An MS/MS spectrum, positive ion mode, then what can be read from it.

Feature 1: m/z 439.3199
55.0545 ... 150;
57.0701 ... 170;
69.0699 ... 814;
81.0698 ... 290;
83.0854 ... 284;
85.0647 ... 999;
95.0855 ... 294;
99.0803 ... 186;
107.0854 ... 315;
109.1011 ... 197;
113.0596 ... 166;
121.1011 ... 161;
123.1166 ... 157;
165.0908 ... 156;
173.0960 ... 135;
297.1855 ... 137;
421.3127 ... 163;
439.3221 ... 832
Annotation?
Tentative composition C29H43O3+. Retention time: 8.1 min.

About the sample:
Organism: Alternaria
MS platform: Q Exactive
Preparation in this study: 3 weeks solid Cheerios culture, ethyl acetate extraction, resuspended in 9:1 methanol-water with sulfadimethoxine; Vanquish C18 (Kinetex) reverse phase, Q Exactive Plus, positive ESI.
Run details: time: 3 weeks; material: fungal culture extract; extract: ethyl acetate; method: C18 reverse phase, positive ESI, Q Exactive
Study: Chemical and Genetic Fungal Diversity
MassIVE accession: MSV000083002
